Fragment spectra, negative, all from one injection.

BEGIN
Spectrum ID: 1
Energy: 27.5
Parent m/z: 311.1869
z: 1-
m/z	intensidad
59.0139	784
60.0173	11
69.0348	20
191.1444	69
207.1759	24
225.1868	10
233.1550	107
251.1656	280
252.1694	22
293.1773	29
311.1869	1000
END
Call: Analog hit: 5-(4-acetyloxy-3-hydroxy-2,5,5,8a-tetramethyl-3,4,4a,6,7,8-hexahydronaphthalen-1-yl)-3-methylpentanoic acid | CC(=O)OC1C(O)C(C)=C(CCC(C)CC(=O)O)C2(C)CCCC(C)(C)C12 | [M-H]- | delta -68.0626 | -C5H8. Likely C17H28O5, observed as [M-H]-. Suggests a prenyl unit removed. Treat the relationship as a lead only.
Assigned peaks: 311.1869 precursor; 251.1656 C15H23O3- loss of C2H4O2; 233.1550 C15H21O2- loss of C2H6O3; 207.1759 C14H23O- loss of C3H4O4; 191.1444 C13H19O- loss of C4H8O4; 59.0139 C2H3O2-

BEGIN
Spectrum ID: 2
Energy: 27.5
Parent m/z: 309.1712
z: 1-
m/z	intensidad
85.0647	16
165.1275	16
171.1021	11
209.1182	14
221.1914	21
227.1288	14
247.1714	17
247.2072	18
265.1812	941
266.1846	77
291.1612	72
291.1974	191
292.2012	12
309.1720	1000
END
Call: Ion C17H25O5-, likely [M-H]- of C17H26O5; structure open.
Assigned peaks: 309.1720 precursor; 291.1612 C17H23O4- loss of H2O; 265.1812 C16H25O3- loss of CO2

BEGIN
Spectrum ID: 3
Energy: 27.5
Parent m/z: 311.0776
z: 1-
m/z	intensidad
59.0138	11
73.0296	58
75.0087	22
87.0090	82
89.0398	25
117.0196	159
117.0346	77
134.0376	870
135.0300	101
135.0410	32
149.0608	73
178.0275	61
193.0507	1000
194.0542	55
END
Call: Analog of feruloyl malate (COc1cc(C=CC(=O)OC(CC(=O)O)C(=O)O)ccc1O); mass difference +2.0157, +H2. Likely C14H16O8, observed as [M-H]-. Probably two more hydrogens (a reduced form); the site is not known.
Assigned peaks: 193.0507 C10H9O4- loss of C4H6O4; 149.0608 C9H9O2- loss of C5H6O6; 135.0300 C4H7O5- loss of C10H8O3; 134.0376 C8H6O2-•; 117.0346 C8H5O- loss of C6H10O7; 117.0196 C4H5O4- loss of C10H10O4; 89.0398 C7H5-; 75.0087 C2H3O3-; 73.0296 C3H5O2-

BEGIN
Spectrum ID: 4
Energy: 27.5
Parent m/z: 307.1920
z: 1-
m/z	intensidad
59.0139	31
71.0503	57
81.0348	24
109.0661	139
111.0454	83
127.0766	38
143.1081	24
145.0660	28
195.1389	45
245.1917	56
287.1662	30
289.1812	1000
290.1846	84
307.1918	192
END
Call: The ion is C18H27O4-.
Assigned peaks: 307.1918 precursor; 289.1812 C18H25O3- loss of H2O; 245.1917 C17H25O- loss of CH2O3; 195.1389 C12H19O2- loss of C6H8O2; 111.0454 C6H7O2- loss of C12H20O2; 109.0661 C7H9O- loss of C11H18O3; 71.0503 C4H7O-

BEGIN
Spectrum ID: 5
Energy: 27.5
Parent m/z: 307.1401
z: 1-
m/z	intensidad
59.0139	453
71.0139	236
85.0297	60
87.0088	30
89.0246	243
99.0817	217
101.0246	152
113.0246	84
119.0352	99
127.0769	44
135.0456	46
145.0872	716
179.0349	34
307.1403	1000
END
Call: The ion is C13H23O8-.
Assigned peaks: 307.1403 precursor; 145.0872 C7H13O3- loss of C6H10O5; 135.0456 C8H7O2- loss of C5H16O6; 127.0769 C7H11O2- loss of C6H12O6; 119.0352 C4H7O4- loss of C9H16O4; 113.0246 C5H5O3- loss of C8H18O5; 101.0246 C4H5O3-; 99.0817 C6H11O-; 89.0246 C3H5O3-; 87.0088 C3H3O3-; 85.0297 C4H5O2-; 71.0139 C3H3O2-; 59.0139 C2H3O2-

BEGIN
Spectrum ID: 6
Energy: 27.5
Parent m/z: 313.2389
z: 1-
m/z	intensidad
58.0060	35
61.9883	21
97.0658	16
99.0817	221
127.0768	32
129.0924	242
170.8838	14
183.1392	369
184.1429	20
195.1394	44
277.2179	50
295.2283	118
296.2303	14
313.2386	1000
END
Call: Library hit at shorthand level: FA 18:1;O2 | C18H34O4 | [M-H]-. (fatty acid).
Assigned peaks: 313.2386 precursor; 295.2283 C18H31O3- loss of H2O; 277.2179 C18H29O2- loss of 2 H2O; 195.1394 C12H19O2- loss of C6H14O2; 183.1392 C11H19O2- loss of C7H14O2; 129.0924 C7H13O2- loss of C11H20O2; 127.0768 C7H11O2- loss of C11H22O2; 99.0817 C6H11O-

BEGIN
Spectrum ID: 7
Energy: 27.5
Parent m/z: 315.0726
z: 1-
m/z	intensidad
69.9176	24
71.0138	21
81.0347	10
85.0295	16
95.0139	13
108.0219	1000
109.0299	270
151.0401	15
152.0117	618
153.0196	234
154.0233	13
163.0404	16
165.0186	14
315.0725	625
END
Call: Ion C13H15O9-, likely [M-H]- of C13H16O9; structure open. Class: Organooxygen compounds.
Assigned peaks: 315.0725 precursor; 153.0196 C7H5O4- loss of C6H10O5; 152.0117 C7H4O4-•; 109.0299 C6H5O2-; 108.0219 C6H4O2-•
Candidates for C13H16O9 [M-H]-, with the chance of each: gentisic acid 5-O-beta-glucoside, O=C(O)c1cc(OC2OC(CO)C(O)C(O)C2O)ccc1O 15%; Protocatechuic acid 4-O-beta-glucoside, O=C(O)c1ccc(OC2OC(CO)C(O)C(O)C2O)c(O)c1 4%; 2,3-dihydroxybenzoic acid 3-O-glucoside, O=C(O)c1cccc(OC2OC(CO)C(O)C(O)C2O)c1O 3%; 2,5-dihydroxybenzoic acid 2-O-glucoside, O=C(O)c1cc(O)ccc1OC1OC(CO)C(O)C(O)C1O 3%; other 75%

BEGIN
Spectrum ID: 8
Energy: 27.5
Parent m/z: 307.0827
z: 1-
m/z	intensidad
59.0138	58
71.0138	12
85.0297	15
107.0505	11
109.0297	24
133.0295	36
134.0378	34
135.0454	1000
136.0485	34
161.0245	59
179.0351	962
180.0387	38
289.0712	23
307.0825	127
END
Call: Ion C15H15O7-, likely [M-H]- of C15H16O7; structure open.
Assigned peaks: 307.0825 precursor; 179.0351 C9H7O4- loss of C6H8O3; 161.0245 C9H5O3- loss of C6H10O4; 135.0454 C8H7O2- loss of C7H8O5; 59.0138 C2H3O2-

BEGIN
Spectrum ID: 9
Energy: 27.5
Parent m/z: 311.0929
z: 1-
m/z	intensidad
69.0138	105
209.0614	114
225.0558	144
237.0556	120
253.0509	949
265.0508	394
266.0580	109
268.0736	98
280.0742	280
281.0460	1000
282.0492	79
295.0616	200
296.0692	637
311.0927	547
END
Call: The ion is C18H15O5-.
Assigned peaks: 311.0927 precursor; 296.0692 C17H12O5-•; 295.0616 C17H11O5- loss of CH4; 281.0460 C16H9O5- loss of C2H6; 280.0742 C17H12O4-•; 265.0508 C16H9O4- loss of C2H6O; 253.0509 C15H9O4- loss of C3H6O; 237.0556 C15H9O3- loss of C3H6O2; 225.0558 C14H9O3- loss of C4H6O2; 209.0614 C14H9O2- loss of C4H6O3

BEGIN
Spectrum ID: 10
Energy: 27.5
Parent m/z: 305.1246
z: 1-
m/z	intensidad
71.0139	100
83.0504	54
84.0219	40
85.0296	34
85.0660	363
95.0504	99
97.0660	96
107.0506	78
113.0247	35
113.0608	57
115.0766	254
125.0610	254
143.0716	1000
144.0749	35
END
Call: Ion C13H21O8-, likely [M-H]- of C13H22O8; structure open.
Assigned peaks: 143.0716 C7H11O3- loss of C6H10O5; 125.0610 C7H9O2- loss of C6H12O6; 115.0766 C6H11O2- loss of C7H10O6; 113.0608 C6H9O2- loss of C7H12O6; 107.0506 C7H7O- loss of C6H14O7; 97.0660 C6H9O-; 95.0504 C6H7O-; 85.0660 C5H9O-; 83.0504 C5H7O-; 71.0139 C3H3O2-

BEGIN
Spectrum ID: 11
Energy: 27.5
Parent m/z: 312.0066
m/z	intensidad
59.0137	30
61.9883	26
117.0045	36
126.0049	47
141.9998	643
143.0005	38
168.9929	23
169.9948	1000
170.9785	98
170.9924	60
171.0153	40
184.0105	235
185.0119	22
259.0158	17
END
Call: No confident match or formula.

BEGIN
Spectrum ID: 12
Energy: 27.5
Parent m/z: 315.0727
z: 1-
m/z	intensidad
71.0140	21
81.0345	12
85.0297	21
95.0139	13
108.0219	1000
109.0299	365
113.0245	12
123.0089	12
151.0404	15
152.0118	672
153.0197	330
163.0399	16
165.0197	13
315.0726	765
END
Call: Ion C13H15O9-, likely [M-H]- of C13H16O9; structure open. Class: Organooxygen compounds.
Assigned peaks: 315.0726 precursor; 153.0197 C7H5O4- loss of C6H10O5; 152.0118 C7H4O4-•; 109.0299 C6H5O2-; 108.0219 C6H4O2-•
Candidates for C13H16O9 [M-H]-, with the chance of each: gentisic acid 5-O-beta-glucoside, O=C(O)c1cc(OC2OC(CO)C(O)C(O)C2O)ccc1O 15%; Protocatechuic acid 4-O-beta-glucoside, O=C(O)c1ccc(OC2OC(CO)C(O)C(O)C2O)c(O)c1 4%; 2,3-dihydroxybenzoic acid 3-O-glucoside, O=C(O)c1cccc(OC2OC(CO)C(O)C(O)C2O)c1O 3%; 2,5-dihydroxybenzoic acid 2-O-glucoside, O=C(O)c1cc(O)ccc1OC1OC(CO)C(O)C(O)C1O 3%; other 75%

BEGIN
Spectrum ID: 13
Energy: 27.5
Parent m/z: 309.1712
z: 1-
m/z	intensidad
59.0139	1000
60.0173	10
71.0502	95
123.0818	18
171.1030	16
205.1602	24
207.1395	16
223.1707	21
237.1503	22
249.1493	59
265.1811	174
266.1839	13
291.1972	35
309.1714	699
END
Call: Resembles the [M-H]- spectrum of (9a-hydroxy-3,8a-dimethyl-5-methylidene-2-oxo-4,4a,6,7,8,9-hexahydrobenzo[f][1]benzofuran-8-yl) acetate (C=C1CCC(OC(C)=O)C2(C)CC3(O)OC(=O)C(C)=C3CC12, m/z 305.1394); the precursor differs by +H4. Ion C17H25O5-, neutral C17H26O5. The scaffold is a hypothesis.
Assigned peaks: 309.1714 precursor; 265.1811 C16H25O3- loss of CO2; 249.1493 C15H21O3- loss of C2H4O2; 223.1707 C14H23O2- loss of C3H2O3; 207.1395 C13H19O2- loss of C4H6O3; 205.1602 C14H21O- loss of C3H4O4; 59.0139 C2H3O2-

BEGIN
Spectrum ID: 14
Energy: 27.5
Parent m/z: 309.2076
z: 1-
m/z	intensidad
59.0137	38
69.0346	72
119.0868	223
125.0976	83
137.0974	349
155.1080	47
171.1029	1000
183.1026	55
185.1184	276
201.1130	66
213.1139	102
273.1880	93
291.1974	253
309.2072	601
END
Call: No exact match. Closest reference: FA 18:2;O3 ([M-H]- 327.2177), shifted by -18.0106 (-H2O). That gives C18H29O4-. The link is tentative.
Assigned peaks: 309.2072 precursor; 291.1974 C18H27O3- loss of H2O; 213.1139 C11H17O4- loss of C7H12; 201.1130 C10H17O4- loss of C8H12; 185.1184 C10H17O3- loss of C8H12O; 183.1026 C10H15O3- loss of C8H14O; 171.1029 C9H15O3- loss of C9H14O; 155.1080 C9H15O2- loss of C9H14O2; 137.0974 C9H13O- loss of C9H16O3; 125.0976 C8H13O- loss of C10H16O3; 119.0868 C9H11- loss of C9H18O4; 69.0346 C4H5O-; 59.0137 C2H3O2-

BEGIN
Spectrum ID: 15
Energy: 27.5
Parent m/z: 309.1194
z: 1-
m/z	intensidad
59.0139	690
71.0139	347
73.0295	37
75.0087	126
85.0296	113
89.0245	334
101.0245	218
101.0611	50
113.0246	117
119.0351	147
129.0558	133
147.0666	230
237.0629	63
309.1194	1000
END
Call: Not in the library, but it fragments like Trehalose (OCC1OC(OC2OC(CO)C(O)C(O)C2O)C(O)C(O)C1O) offset by -31.9898 = -O2. Formula C12H22O9, [M-H]-. Probably two oxygens fewer; the site is not known. The formula is firmer than the structure.
Assigned peaks: 309.1194 precursor; 147.0666 C6H11O4- loss of C6H10O5; 129.0558 C6H9O3- loss of C6H12O6; 119.0351 C4H7O4- loss of C8H14O5; 113.0246 C5H5O3- loss of C7H16O6; 101.0245 C4H5O3-; 89.0245 C3H5O3-; 85.0296 C4H5O2-; 73.0295 C3H5O2-; 71.0139 C3H3O2-; 59.0139 C2H3O2-

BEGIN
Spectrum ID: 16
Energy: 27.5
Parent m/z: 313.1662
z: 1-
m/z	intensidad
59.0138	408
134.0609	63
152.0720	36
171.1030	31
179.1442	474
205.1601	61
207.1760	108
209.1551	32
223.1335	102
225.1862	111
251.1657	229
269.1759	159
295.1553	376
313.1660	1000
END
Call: Ion C16H25O6-, likely [M-H]- of C16H26O6; structure open.
Assigned peaks: 313.1660 precursor; 295.1553 C16H23O5- loss of H2O; 269.1759 C15H25O4- loss of CO2; 251.1657 C15H23O3- loss of CH2O3; 225.1862 C14H25O2- loss of C2O4; 209.1551 C13H21O2- loss of C3H4O4; 207.1760 C14H23O- loss of C2H2O5; 205.1601 C14H21O- loss of C2H4O5; 179.1442 C12H19O- loss of C4H6O5; 171.1030 C9H15O3- loss of C7H10O3; 59.0138 C2H3O2-

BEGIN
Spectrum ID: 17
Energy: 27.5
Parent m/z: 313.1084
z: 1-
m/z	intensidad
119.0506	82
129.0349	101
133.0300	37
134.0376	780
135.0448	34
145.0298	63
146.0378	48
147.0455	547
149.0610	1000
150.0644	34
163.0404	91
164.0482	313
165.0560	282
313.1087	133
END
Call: The ion is C18H17O5-. Class: Benzodioxanes.
Assigned peaks: 313.1087 precursor; 165.0560 C9H9O3- loss of C9H8O2; 164.0482 C9H8O3-•; 163.0404 C9H7O3- loss of C9H10O2; 149.0610 C9H9O2- loss of C9H8O3; 147.0455 C9H7O2- loss of C9H10O3; 145.0298 C9H5O2- loss of C9H12O3; 134.0376 C8H6O2-•; 129.0349 C9H5O- loss of C9H12O4; 119.0506 C8H7O- loss of C10H10O4

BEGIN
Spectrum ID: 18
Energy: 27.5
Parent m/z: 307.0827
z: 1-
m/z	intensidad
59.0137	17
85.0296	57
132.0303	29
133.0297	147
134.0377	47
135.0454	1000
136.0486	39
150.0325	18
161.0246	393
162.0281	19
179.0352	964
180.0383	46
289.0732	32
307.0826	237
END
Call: Ion C15H15O7-, likely [M-H]- of C15H16O7; structure open.
Assigned peaks: 307.0826 precursor; 179.0352 C9H7O4- loss of C6H8O3; 161.0246 C9H5O3- loss of C6H10O4; 135.0454 C8H7O2- loss of C7H8O5; 133.0297 C8H5O2- loss of C7H10O5; 85.0296 C4H5O2-

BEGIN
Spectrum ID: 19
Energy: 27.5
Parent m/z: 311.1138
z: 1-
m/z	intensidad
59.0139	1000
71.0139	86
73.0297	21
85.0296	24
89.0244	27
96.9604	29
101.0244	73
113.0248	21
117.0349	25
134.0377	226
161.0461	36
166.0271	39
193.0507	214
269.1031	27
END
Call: Ion C15H19O7-, likely [M-H]- of C15H20O7; structure open.
Assigned peaks: 193.0507 C10H9O4- loss of C5H10O3; 134.0377 C8H6O2-•; 101.0244 C4H5O3-; 71.0139 C3H3O2-; 59.0139 C2H3O2-
Candidates for C15H20O7 [M-H]-, with the chance of each: CC(=O)OCC1OC(OCc2ccccc2)C(O)C(O)C1O 19%; other 81%

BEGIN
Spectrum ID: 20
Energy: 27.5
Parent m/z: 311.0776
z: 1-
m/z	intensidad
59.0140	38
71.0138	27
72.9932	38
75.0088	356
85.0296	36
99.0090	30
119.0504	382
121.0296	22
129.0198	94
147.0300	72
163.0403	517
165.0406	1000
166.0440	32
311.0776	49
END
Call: Ion C14H15O8-, likely [M-H]- of C14H16O8; structure open.
Assigned peaks: 311.0776 precursor; 165.0406 C5H9O6- loss of C9H6O2; 163.0403 C9H7O3- loss of C5H8O5; 147.0300 C5H7O5- loss of C9H8O3; 129.0198 C5H5O4- loss of C9H10O4; 119.0504 C8H7O- loss of C6H8O7; 75.0088 C2H3O3-

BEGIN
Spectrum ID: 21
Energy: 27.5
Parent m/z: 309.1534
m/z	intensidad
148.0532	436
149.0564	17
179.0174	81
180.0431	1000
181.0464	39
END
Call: Not annotated.

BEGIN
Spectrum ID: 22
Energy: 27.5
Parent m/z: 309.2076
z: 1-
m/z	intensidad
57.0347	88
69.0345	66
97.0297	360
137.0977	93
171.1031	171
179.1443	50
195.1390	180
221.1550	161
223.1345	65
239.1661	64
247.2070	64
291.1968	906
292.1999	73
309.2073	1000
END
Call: The ion is C18H29O4-.
Assigned peaks: 309.2073 precursor; 291.1968 C18H27O3- loss of H2O; 247.2070 C17H27O- loss of CH2O3; 239.1661 C14H23O3- loss of C4H6O; 223.1345 C13H19O3- loss of C5H10O; 221.1550 C14H21O2- loss of C4H8O2; 195.1390 C12H19O2- loss of C6H10O2; 179.1443 C12H19O- loss of C6H10O3; 171.1031 C9H15O3- loss of C9H14O; 137.0977 C9H13O- loss of C9H16O3; 97.0297 C5H5O2-; 69.0345 C4H5O-; 57.0347 C3H5O-

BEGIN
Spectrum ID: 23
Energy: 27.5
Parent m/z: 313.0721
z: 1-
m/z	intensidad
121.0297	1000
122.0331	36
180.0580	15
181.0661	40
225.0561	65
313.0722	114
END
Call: Ion C17H13O6-, likely [M-H]- of C17H14O6; structure open.
Assigned peaks: 313.0722 precursor; 225.0561 C14H9O3- loss of C3H4O3; 181.0661 C13H9O- loss of C4H4O5; 121.0297 C7H5O2- loss of C10H8O4

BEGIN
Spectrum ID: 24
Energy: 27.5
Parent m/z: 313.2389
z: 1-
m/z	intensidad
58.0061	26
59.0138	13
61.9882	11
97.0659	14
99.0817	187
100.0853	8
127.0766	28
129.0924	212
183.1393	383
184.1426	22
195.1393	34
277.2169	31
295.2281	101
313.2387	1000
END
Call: [M-H]- of FA 18:1;O2, C18H34O4; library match, given at the level the spectrum supports.
Assigned peaks: 313.2387 precursor; 295.2281 C18H31O3- loss of H2O; 195.1393 C12H19O2- loss of C6H14O2; 183.1393 C11H19O2- loss of C7H14O2; 129.0924 C7H13O2- loss of C11H20O2; 127.0766 C7H11O2- loss of C11H22O2; 99.0817 C6H11O-

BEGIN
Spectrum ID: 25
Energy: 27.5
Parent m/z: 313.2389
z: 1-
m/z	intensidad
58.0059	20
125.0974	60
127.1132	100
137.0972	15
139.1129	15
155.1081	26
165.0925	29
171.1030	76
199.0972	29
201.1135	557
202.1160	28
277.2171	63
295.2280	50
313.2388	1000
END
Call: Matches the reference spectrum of FA 18:1;O2: C18H34O4, ion [M-H]-.
Assigned peaks: 313.2388 precursor; 295.2280 C18H31O3- loss of H2O; 277.2171 C18H29O2- loss of 2 H2O; 201.1135 C10H17O4- loss of C8H16; 199.0972 C10H15O4- loss of C8H18; 171.1030 C9H15O3- loss of C9H18O; 165.0925 C10H13O2- loss of C8H20O2; 155.1081 C9H15O2- loss of C9H18O2; 139.1129 C9H15O- loss of C9H18O3; 127.1132 C8H15O- loss of C10H18O3; 125.0974 C8H13O- loss of C10H20O3

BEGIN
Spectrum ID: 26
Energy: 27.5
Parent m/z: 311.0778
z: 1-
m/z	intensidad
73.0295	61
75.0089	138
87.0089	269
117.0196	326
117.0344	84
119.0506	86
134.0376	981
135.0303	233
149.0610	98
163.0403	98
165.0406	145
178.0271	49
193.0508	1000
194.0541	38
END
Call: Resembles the [M-H]- spectrum of feruloyl malate (COc1cc(C=CC(=O)OC(CC(=O)O)C(=O)O)ccc1O, m/z 309.0616); the precursor differs by +H2. Formula C14H16O8, [M-H]-. Most simply two more hydrogens (a reduced form), position undetermined. Treat the relationship as a lead only.
Assigned peaks: 193.0508 C10H9O4- loss of C4H6O4; 149.0610 C9H9O2- loss of C5H6O6; 135.0303 C4H7O5- loss of C10H8O3; 134.0376 C8H6O2-•; 119.0506 C8H7O- loss of C6H8O7; 117.0344 C8H5O- loss of C6H10O7; 117.0196 C4H5O4- loss of C10H10O4; 75.0089 C2H3O3-; 73.0295 C3H5O2-

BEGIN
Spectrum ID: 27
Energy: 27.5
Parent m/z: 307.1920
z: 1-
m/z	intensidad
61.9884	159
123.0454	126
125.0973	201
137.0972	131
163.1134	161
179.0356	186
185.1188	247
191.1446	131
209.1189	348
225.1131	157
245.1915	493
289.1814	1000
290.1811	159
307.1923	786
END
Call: The ion is C18H27O4-.
Assigned peaks: 307.1923 precursor; 289.1814 C18H25O3- loss of H2O; 245.1915 C17H25O- loss of CH2O3; 225.1131 C12H17O4- loss of C6H10; 209.1189 C12H17O3- loss of C6H10O; 191.1446 C13H19O- loss of C5H8O3; 185.1188 C10H17O3- loss of C8H10O; 179.0356 C9H7O4- loss of C9H20; 163.1134 C11H15O- loss of C7H12O3; 137.0972 C9H13O- loss of C9H14O3; 125.0973 C8H13O- loss of C10H14O3; 123.0454 C7H7O2- loss of C11H20O2

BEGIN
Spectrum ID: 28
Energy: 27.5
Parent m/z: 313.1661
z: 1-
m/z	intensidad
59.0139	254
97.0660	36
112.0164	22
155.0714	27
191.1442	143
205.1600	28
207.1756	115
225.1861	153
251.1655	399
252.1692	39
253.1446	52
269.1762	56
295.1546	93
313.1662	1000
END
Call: The ion is C16H25O6-.
Assigned peaks: 313.1662 precursor; 269.1762 C15H25O4- loss of CO2; 253.1446 C14H21O4- loss of C2H4O2; 251.1655 C15H23O3- loss of CH2O3; 225.1861 C14H25O2- loss of C2O4; 207.1756 C14H23O- loss of C2H2O5; 205.1600 C14H21O- loss of C2H4O5; 191.1442 C13H19O- loss of C3H6O5; 155.0714 C8H11O3- loss of C8H14O3; 97.0660 C6H9O-; 59.0139 C2H3O2-

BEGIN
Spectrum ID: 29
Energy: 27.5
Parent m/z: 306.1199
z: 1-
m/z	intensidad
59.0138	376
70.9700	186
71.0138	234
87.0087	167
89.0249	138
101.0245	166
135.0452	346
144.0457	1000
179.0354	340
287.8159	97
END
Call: Precursor ion composition C12H20NO8-; no structure assigned.
Assigned peaks: 179.0354 C9H7O4- loss of C3H13NO4; 144.0457 C9H6NO- loss of C3H14O7; 135.0452 C8H7O2- loss of C4H13NO6; 101.0245 C4H5O3-; 89.0249 C3H5O3-; 87.0087 C3H3O3-; 71.0138 C3H3O2-; 59.0138 C2H3O2-

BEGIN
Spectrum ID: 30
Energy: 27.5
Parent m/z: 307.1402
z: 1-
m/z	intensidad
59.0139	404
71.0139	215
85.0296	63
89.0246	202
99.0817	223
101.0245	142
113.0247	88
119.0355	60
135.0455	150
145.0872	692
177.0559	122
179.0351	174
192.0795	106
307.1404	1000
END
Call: The ion is C13H23O8-.
Assigned peaks: 307.1404 precursor; 192.0795 C11H12O3-•; 177.0559 C10H9O3- loss of C3H14O5; 145.0872 C7H13O3- loss of C6H10O5; 135.0455 C8H7O2- loss of C5H16O6; 119.0355 C4H7O4- loss of C9H16O4; 113.0247 C5H5O3- loss of C8H18O5; 101.0245 C4H5O3-; 99.0817 C6H11O-; 89.0246 C3H5O3-; 85.0296 C4H5O2-; 71.0139 C3H3O2-; 59.0139 C2H3O2-

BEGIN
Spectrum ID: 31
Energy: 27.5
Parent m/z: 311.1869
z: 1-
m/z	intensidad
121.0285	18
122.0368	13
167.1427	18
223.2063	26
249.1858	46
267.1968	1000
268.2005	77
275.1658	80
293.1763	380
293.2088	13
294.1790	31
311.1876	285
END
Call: Ion C17H27O5-, likely [M-H]- of C17H28O5; structure open.
Assigned peaks: 311.1876 precursor; 293.1763 C17H25O4- loss of H2O; 275.1658 C17H23O3- loss of 2 H2O; 267.1968 C16H27O3- loss of CO2; 249.1858 C16H25O2- loss of CH2O3
Candidates for C17H28O5 [M-H]-, with the chance of each: 11-(2-hydroxy-3,4-dimethyl-5-oxofuran-2-yl)undecanoic acid, CC1=C(C)C(O)(CCCCCCCCCCC(=O)O)OC1=O 35%; other 65%

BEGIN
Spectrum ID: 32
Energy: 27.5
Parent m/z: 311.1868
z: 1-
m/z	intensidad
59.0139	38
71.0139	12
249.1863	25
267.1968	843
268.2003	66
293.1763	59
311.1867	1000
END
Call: Ion C17H27O5-, likely [M-H]- of C17H28O5; structure open.
Assigned peaks: 311.1867 precursor; 293.1763 C17H25O4- loss of H2O; 267.1968 C16H27O3- loss of CO2; 59.0139 C2H3O2-
Candidates for C17H28O5 [M-H]-, with the chance of each: 11-(2-hydroxy-3,4-dimethyl-5-oxofuran-2-yl)undecanoic acid, CC1=C(C)C(O)(CCCCCCCCCCC(=O)O)OC1=O 35%; other 65%

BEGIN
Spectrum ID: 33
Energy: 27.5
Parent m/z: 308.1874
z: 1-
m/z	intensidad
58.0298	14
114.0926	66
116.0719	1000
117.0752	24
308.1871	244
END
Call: Ion C17H26NO4-, likely [M-H]- of C17H27NO4; structure open. Class: Carboxylic acids and derivatives.
Assigned peaks: 308.1871 precursor; 116.0719 C5H10NO2- loss of C12H16O2; 114.0926 C6H12NO- loss of C11H14O3
Candidates for C17H27NO4 [M-H]-, with the chance of each: CCC=CCC1C(=O)CCC1CC(=O)NC(C(=O)O)C(C)C (in silico) 16%; other 84%

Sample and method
Source given for the study: Platycodon grandiflorus
Mass spectrometer: Q Exactive
Data set: Reference metabolome of Platycodon grandiflorus, several tissues, redundant spectra removed
